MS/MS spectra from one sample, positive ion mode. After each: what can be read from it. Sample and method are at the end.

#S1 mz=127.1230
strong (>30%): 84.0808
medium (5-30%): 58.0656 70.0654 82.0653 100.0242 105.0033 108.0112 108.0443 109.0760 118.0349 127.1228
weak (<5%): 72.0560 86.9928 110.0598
Composition C7H15N2+; not identified further. Retention time: 15 s.
Annotated peaks: 127.1228 = C7H15N2+ precursor; 84.0808 = C5H10N+; 82.0653 = C5H8N+; 70.0654 = C4H8N+; 58.0656 = C3H8N+

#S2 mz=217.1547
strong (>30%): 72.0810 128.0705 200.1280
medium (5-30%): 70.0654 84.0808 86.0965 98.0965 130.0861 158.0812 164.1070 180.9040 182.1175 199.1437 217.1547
Composition C10H21N2O3+; not identified further. Retention time: 16 s.
Annotated peaks: 217.1547 = C10H21N2O3+ precursor; 200.1280 = C10H18NO3+; 199.1437 = C10H19N2O2+; 182.1175 = C10H16NO2+; 164.1070 = C10H14NO+; 158.0812 = C7H12NO3+; 130.0861 = C6H12NO2+; 128.0705 = C6H10NO2+; 98.0965 = C6H12N+; 86.0965 = C5H12N+; 84.0808 = C5H10N+; 72.0810 = C4H10N+; 70.0654 = C4H8N+

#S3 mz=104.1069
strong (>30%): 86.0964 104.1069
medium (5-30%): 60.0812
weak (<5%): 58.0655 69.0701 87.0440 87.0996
Composition C5H14NO+; not identified further. Retention time: 17 s.
Annotated peaks: 104.1069 = C5H14NO+ precursor; 86.0964 = C5H12N+; 69.0701 = C5H9+; 60.0812 = C3H10N+; 58.0655 = C3H8N+

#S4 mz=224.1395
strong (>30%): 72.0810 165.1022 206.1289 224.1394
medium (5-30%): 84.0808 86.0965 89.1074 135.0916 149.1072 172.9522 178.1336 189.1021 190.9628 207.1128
Likely formula C11H17N3O2 ([M+H]+, ion C11H18N3O2+). Retention time: 18 s.
Annotated peaks: 224.1394 = C11H18N3O2+ precursor; 207.1128 = C11H15N2O2+; 206.1289 = C11H16N3O+; 189.1021 = C11H13N2O+; 178.1336 = C10H16N3+; 165.1022 = C9H13N2O+; 149.1072 = C9H13N2+; 135.0916 = C8H11N2+; 89.1074 = C4H13N2+; 86.0965 = C5H12N+; 84.0808 = C5H10N+; 72.0810 = C4H10N+

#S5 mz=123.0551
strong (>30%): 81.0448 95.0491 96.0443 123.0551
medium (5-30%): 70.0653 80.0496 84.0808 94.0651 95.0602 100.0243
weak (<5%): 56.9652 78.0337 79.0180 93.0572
Likely formula C6H6N2O ([M+H]+, ion C6H7N2O+). Retention time: 19 s.
Annotated peaks: 123.0551 = C6H7N2O+ precursor; 96.0443 = C5H6NO+; 95.0602 = C5H7N2+; 81.0448 = C4H5N2+; 80.0496 = C5H6N+; 79.0180 = C5H3O+
Chance of each structure for C6H6N2O [M+H]+: 2-Acetylpyrazine, CC(=O)c1cnccn1: 15%; 1-pyrimidin-4-ylethanone, CC(=O)c1ccncn1: 3%; something else: 82%

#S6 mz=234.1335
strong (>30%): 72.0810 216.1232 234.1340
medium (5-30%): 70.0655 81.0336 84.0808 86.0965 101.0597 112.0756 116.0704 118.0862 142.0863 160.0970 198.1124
Likely formula C10H19NO5 ([M+H]+, ion C10H20NO5+). Retention time: 21 s.
Annotated peaks: 234.1340 = C10H20NO5+ precursor; 216.1232 = C10H18NO4+; 198.1124 = C10H16NO3+; 160.0970 = C7H14NO3+; 142.0863 = C7H12NO2+; 118.0862 = C5H12NO2+; 116.0704 = C5H10NO2+; 112.0756 = C6H10NO+; 101.0597 = C5H9O2+; 86.0965 = C5H12N+; 84.0808 = C5H10N+; 81.0336 = C5H5O+; 72.0810 = C4H10N+; 70.0655 = C4H8N+

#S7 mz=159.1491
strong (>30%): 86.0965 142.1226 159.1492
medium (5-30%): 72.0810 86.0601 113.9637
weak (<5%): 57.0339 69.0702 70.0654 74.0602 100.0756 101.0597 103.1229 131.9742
C3:0 Cadaverine, C8H18N2O, [M+H]+, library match (level 2). SMILES C(CN)CCCNC(=O)CC Regioisomers cannot be ruled out by MS2. Retention time: 21 s.
Annotated peaks: 159.1492 = C8H19N2O+ precursor; 142.1226 = C8H16NO+; 103.1229 = C5H15N2+; 86.0965 = C5H12N+; 86.0601 = C4H8NO+; 74.0602 = C3H8NO+; 69.0702 = C5H9+; 57.0339 = C3H5O+

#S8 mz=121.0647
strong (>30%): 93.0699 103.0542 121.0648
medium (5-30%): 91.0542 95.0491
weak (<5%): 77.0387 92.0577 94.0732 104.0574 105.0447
Composition C8H9O+; not identified further. Retention time: 22 s.
Annotated peaks: 121.0648 = C8H9O+ precursor; 103.0542 = C8H7+; 95.0491 = C6H7O+; 93.0699 = C7H9+; 91.0542 = C7H7+; 77.0387 = C6H5+

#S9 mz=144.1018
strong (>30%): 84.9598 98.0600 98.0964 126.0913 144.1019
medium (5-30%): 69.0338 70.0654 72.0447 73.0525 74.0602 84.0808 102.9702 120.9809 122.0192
Composition C7H14NO2+; not identified further. Retention time: 31 s.
Annotated peaks: 144.1019 = C7H14NO2+ precursor; 126.0913 = C7H12NO+; 98.0964 = C6H12N+; 98.0600 = C5H8NO+; 84.0808 = C5H10N+; 74.0602 = C3H8NO+; 72.0447 = C3H6NO+; 70.0654 = C4H8N+; 69.0338 = C4H5O+

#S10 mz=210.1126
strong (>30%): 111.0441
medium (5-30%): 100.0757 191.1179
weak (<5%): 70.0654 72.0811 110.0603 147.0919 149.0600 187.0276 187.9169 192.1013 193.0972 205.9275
Composition C11H16NO3+; not identified further. Retention time: 36 s.
Annotated peaks: 111.0441 = C6H7O2+; 100.0757 = C5H10NO+; 70.0654 = C4H8N+

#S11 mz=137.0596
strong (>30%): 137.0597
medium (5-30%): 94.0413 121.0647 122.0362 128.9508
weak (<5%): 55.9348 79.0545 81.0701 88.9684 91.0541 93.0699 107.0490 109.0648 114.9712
Composition C8H9O2+; not identified further. Retention time: 51 s.
Annotated peaks: 137.0597 = C8H9O2+ precursor; 122.0362 = C7H6O2+•; 109.0648 = C7H9O+; 94.0413 = C6H6O+•; 93.0699 = C7H9+; 91.0541 = C7H7+; 81.0701 = C6H9+; 79.0545 = C6H7+

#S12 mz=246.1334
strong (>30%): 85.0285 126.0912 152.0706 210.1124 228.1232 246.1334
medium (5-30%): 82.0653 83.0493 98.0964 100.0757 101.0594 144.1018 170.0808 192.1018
Likely formula C11H19NO5 ([M+H]+, ion C11H20NO5+). Retention time: 51 s.
Annotated peaks: 246.1334 = C11H20NO5+ precursor; 228.1232 = C11H18NO4+; 210.1124 = C11H16NO3+; 192.1018 = C11H14NO2+; 170.0808 = C8H12NO3+; 152.0706 = C8H10NO2+; 144.1018 = C7H14NO2+; 126.0912 = C7H12NO+; 101.0594 = C5H9O2+; 100.0757 = C5H10NO+; 98.0964 = C6H12N+; 85.0285 = C4H5O2+; 83.0493 = C5H7O+; 82.0653 = C5H8N+

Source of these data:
Species: Homo sapiens
MS platform: Q Exactive
Study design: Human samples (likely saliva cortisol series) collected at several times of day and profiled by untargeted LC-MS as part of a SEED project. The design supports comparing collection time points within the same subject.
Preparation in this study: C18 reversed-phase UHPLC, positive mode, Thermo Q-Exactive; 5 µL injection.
Sample metadata: time: 16:00; method: C18 reversed-phase, positive mode, Q Exactive
Project: SEED - - part 1 Jan 2018
Tags: SEED, Human
Repository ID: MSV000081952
